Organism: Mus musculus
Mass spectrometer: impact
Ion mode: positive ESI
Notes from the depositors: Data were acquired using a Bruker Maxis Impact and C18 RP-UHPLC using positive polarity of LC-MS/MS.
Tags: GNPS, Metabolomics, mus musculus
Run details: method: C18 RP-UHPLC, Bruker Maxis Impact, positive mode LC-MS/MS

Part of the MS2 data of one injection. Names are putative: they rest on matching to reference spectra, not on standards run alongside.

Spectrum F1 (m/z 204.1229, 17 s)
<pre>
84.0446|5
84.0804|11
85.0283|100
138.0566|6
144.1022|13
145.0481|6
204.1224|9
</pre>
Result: Composition C9H18NO4+; not identified further. Confidence 1.00.
Fragment ions: 84.0446 C4H6NO+; 84.0804 C5H10N+; 85.0283 C4H5O2+; 144.1022 C7H14NO2+; 145.0481 C6H9O4+; 204.1224 C9H18NO4+ (precursor)

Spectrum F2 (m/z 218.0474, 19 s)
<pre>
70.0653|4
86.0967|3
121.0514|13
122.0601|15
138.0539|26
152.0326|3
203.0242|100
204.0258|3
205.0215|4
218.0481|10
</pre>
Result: Likely formula C8H11NO4S ([M+H]+, ion C8H12NO4S+). Confidence 0.98.
Chance of each structure for C8H11NO4S [M+H]+: 4-amino-5-methoxy-2-methylbenzenesulfonic acid, COc1cc(S(=O)(=O)O)c(C)cc1N 28%; 4-methoxy-3-(methylamino)benzenesulfonic acid, CNc1cc(S(=O)(=O)O)ccc1OC 8%; other 64%
Fragment ions: 121.0514 C7H7NO+•; 122.0601 C7H8NO+; 138.0539 C7H8NO2+; 203.0242 C7H9NO4S+•; 218.0481 C8H12NO4S+ (precursor)

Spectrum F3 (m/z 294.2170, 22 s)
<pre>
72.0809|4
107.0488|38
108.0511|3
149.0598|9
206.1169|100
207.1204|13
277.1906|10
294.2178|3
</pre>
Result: Tentative composition C16H28N3O2+. Confidence 0.64.
Chance of each structure for C16H27N3O2 [M+H]+: NCCCCNCCCNC(=O)CCc1ccc(O)cc1 (in silico) 15%; other 85%
Fragment ions: 107.0488 C7H7O+; 149.0598 C9H9O2+; 206.1169 C12H16NO2+; 277.1906 C16H25N2O2+; 294.2178 C16H28N3O2+ (precursor)

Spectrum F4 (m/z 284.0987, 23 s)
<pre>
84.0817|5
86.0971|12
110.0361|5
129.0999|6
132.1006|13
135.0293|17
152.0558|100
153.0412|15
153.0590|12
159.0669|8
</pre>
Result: Likely formula C10H13N5O5 ([M+H]+, ion C10H14N5O5+). Likely class: Purine nucleosides. Confidence 0.96.
Chance of each structure for C10H13N5O5 [M+H]+: Guanosine, Nc1nc2c(ncn2C2OC(CO)C(O)C2O)c(=O)[nH]1 42%; other 58%
Fragment ions: 135.0293 C5H3N4O+; 152.0558 C5H6N5O+; 153.0412 C7H7NO3+•

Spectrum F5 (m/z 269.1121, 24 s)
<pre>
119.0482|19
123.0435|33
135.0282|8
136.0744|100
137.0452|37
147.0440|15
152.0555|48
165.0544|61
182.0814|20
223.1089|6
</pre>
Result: C12H16N2O5, [M+H]+: Ser-Tyr or an isomer (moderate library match). O=C(O)C(Cc1ccc(O)cc1)NC(=O)C(N)CO.
Fragment ions: 119.0482 C8H7O+; 123.0435 C7H7O2+; 136.0744 C8H10NO+; 147.0440 C9H7O2+; 165.0544 C9H9O3+
